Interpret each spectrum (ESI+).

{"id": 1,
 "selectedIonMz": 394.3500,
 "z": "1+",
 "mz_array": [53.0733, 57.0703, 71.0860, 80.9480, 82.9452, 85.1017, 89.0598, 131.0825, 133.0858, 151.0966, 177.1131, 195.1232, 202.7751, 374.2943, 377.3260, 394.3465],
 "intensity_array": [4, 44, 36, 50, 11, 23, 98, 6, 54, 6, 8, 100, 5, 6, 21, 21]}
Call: Likely formula C21H44O5 ([M+NH4]+, ion C21H48NO5+). tR 5.0 min.
Ranked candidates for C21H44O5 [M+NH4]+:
  2-[2-[2-(2-tridecoxyethoxy)ethoxy]ethoxy]ethanol, CCCCCCCCCCCCCOCCOCCOCCOCCO: 30%
  2-[2-[2-[2-(11-methyldodecoxy)ethoxy]ethoxy]ethoxy]ethanol, CC(C)CCCCCCCCCCOCCOCCOCCOCCO: 5%
  other: 65%
Annotated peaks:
  57.0703 = C4H9+
  71.0860 = C5H11+
  85.1017 = C6H13+
  151.0966 = C6H15O4+
  195.1232 = C8H19O5+
  377.3260 = C21H45O5+ (NH3 lost)

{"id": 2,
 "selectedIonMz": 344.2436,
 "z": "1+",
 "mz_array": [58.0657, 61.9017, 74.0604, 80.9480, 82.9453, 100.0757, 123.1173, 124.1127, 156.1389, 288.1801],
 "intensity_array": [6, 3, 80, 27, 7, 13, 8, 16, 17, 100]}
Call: Likely formula C18H33NO5 ([M+H]+, ion C18H34NO5+). tR 5.1 min.
Annotated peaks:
  58.0657 = C3H8N+
  74.0604 = C3H8NO+
  100.0757 = C5H10NO+
  123.1173 = C9H15+
  124.1127 = C8H14N+
  156.1389 = C9H18NO+
  288.1801 = C14H26NO5+ (C4H8 lost)

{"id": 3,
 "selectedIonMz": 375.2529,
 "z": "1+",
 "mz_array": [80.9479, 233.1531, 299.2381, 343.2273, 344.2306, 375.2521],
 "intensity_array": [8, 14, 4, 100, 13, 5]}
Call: Likely formula C23H34O4 ([M+H]+, ion C23H35O4+). tR 5.1 min.
Ranked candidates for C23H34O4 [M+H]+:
  COC(=O)C1CCCCC1C(=O)c1cc(C(C)(C)C)c(O)c(C(C)(C)C)c1 (in silico): 10%
  other: 90%
Annotated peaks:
  233.1531 = C15H21O2+
  299.2381 = C21H31O+ (C2H4O3 lost)
  343.2273 = C22H31O3+ (CH4O lost)
  375.2521 = C23H35O4+ (precursor)

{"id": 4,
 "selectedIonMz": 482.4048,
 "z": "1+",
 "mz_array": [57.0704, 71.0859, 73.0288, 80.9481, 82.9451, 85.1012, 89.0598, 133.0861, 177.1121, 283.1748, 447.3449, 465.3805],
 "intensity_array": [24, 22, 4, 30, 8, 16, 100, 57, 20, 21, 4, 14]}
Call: Likely formula C25H52O7 ([M+NH4]+, ion C25H56NO7+). tR 5.2 min.
Ranked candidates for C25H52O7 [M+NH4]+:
  CCCCCCCCCCCCCOCCOCCOCCOCCOCCOCCO: 30%
  CC(C)CCCCCCCCCCOCCOCCOCCOCCOCCOCCO: 11%
  other: 59%
Annotated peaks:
  57.0704 = C4H9+
  71.0859 = C5H11+
  85.1012 = C6H13+
  283.1748 = C12H27O7+
  465.3805 = C25H53O7+ (NH3 lost)

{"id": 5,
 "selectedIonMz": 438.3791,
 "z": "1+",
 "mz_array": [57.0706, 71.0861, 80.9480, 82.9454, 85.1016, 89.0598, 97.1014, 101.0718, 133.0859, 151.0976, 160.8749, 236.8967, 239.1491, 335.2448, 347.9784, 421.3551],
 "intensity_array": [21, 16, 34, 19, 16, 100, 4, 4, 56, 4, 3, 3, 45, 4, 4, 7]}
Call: Likely formula C23H48O6 ([M+NH4]+, ion C23H52NO6+). Likely class: Organooxygen compounds. tR 5.2 min.
Ranked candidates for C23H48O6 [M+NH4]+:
  2-[2-[2-[2-(2-tridecoxyethoxy)ethoxy]ethoxy]ethoxy]ethanol, CCCCCCCCCCCCCOCCOCCOCCOCCOCCO: 30%
  other: 70%
Annotated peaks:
  57.0706 = C4H9+
  71.0861 = C5H11+
  85.1016 = C6H13+
  239.1491 = C10H23O6+
  421.3551 = C23H49O6+ (NH3 lost)

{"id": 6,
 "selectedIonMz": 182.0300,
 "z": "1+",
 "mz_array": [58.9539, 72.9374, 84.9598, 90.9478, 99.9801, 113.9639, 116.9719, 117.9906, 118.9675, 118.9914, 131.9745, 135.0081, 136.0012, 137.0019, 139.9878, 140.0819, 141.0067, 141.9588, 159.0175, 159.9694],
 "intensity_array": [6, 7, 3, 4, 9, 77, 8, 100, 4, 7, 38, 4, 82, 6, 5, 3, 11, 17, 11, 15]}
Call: Not annotated. tR 5.4 min.

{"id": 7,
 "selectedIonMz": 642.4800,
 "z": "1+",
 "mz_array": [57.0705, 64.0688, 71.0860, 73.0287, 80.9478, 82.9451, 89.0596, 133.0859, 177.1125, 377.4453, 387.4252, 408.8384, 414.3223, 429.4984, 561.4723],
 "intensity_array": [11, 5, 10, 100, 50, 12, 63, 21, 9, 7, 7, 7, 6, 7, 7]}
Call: Likely formula C32H64O11 ([M+NH4]+, ion C32H68NO11+). tR 5.4 min.
Ranked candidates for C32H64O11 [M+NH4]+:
  CCCCCCCCCCCCCOCCOCCOCCOCCOCCOCCOCCOCCOCCOC=O (in silico): 5%
  CCCCCCCCCCCCCC(=O)OCCOCCOCCOCCOCCOCCOCCOCCOCCO: 4%
  CCCCCCCCCCCCOCCOCCOCCOCCOCCOCCOCCOCCOCCOC(C)=O: 4%
  other: 87%
Annotated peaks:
  57.0705 = C4H9+
  71.0860 = C5H11+
  73.0287 = C3H5O2+
  89.0596 = C4H9O2+
  133.0859 = C6H13O3+
  177.1125 = C8H17O4+

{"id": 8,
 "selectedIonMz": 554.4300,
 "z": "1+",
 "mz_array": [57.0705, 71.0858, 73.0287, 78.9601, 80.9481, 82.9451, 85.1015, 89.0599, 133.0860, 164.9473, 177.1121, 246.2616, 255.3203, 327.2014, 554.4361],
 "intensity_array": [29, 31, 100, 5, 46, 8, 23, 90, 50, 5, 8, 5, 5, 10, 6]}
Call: Likely formula C28H56O9 ([M+NH4]+, ion C28H60NO9+). tR 5.5 min.
Ranked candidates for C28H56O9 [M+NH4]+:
  CCCCCCCCCCCCCC(=O)OCCOCCOCCOCCOCCOCCOCCO: 25%
  other: 75%
Annotated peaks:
  57.0705 = C4H9+
  71.0858 = C5H11+
  73.0287 = C3H5O2+
  85.1015 = C6H13+
  89.0599 = C4H9O2+
  133.0860 = C6H13O3+
  177.1121 = C8H17O4+
  327.2014 = C14H31O8+

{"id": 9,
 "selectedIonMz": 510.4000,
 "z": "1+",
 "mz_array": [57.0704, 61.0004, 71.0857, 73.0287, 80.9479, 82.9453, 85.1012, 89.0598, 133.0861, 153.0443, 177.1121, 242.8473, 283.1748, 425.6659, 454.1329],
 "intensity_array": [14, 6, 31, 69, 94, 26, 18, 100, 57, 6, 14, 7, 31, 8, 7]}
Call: Likely formula C26H52O8 ([M+NH4]+, ion C26H56NO8+). Likely class: Carboxylic acids and derivatives. tR 5.5 min.
Ranked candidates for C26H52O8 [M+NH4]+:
  CCCCCCCCCCCCCOCCOCCOCCOCCOCCOCCOC=O (in silico): 5%
  CCCCCCCCCCCCCC(=O)OCCOCCOCCOCCOCCOCCO: 5%
  other: 90%
Annotated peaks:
  57.0704 = C4H9+
  71.0857 = C5H11+
  73.0287 = C3H5O2+
  85.1012 = C6H13+
  89.0598 = C4H9O2+
  133.0861 = C6H13O3+
  177.1121 = C8H17O4+
  283.1748 = C12H27O7+

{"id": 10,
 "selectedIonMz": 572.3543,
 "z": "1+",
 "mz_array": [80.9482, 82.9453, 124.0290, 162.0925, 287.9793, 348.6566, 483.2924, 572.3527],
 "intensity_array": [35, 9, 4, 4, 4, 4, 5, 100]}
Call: Unknown. tR 5.5 min.

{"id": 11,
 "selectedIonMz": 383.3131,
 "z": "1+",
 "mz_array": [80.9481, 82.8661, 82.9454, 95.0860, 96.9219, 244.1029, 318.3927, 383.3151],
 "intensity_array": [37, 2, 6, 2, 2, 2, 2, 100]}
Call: Unassigned. tR 5.7 min.

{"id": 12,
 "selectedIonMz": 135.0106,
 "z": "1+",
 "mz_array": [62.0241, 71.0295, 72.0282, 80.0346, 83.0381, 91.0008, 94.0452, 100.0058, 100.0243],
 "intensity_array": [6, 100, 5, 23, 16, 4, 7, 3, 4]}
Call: Not annotated. tR 6.5 min.

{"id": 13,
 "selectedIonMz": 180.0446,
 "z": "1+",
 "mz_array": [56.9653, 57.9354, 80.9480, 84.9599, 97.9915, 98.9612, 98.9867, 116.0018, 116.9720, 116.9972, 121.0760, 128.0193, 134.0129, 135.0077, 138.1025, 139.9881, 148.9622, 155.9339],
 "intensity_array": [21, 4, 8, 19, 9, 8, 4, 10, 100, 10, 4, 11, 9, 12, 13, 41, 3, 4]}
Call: Not annotated. tR 7.1 min.

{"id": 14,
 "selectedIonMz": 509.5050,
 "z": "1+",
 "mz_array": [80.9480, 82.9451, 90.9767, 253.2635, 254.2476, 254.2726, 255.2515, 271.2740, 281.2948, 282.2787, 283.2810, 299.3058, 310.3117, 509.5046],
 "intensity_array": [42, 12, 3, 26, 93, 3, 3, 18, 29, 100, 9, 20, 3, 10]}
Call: Likely formula C32H64N2O2 ([M+H]+, ion C32H65N2O2+). Likely class: Fatty Acyls. tR 7.3 min.
Ranked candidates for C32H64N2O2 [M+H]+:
  N-[2-(tetradecanoylamino)ethyl]hexadecanamide, CCCCCCCCCCCCCCCC(=O)NCCNC(=O)CCCCCCCCCCCCC: 50%
  other: 50%
Annotated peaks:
  253.2635 = C16H33N2+
  254.2476 = C16H32NO+
  271.2740 = C16H35N2O+
  281.2948 = C18H37N2+
  282.2787 = C18H36NO+
  299.3058 = C18H39N2O+
  509.5046 = C32H65N2O2+ (precursor)

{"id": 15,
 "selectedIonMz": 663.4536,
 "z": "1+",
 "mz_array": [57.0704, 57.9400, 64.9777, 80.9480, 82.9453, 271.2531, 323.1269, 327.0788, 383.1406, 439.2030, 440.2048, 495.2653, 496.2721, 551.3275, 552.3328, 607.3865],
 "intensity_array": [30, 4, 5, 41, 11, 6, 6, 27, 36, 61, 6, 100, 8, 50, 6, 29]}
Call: Composition C42H64O4P+; not identified further. tR 7.5 min.
Annotated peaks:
  57.0704 = C4H9+
  327.0788 = C18H16O4P+
  383.1406 = C22H24O4P+
  439.2030 = C26H32O4P+
  495.2653 = C30H40O4P+
  551.3275 = C34H48O4P+

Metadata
Source given for the study: environmental samples
MS platform: Q Exactive
Preparation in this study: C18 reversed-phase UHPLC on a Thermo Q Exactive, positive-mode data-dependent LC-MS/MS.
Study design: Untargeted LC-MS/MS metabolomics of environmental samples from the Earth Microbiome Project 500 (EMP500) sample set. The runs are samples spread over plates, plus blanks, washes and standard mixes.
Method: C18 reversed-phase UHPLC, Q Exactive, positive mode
Title: EMP 500 Metabolomics
Accession: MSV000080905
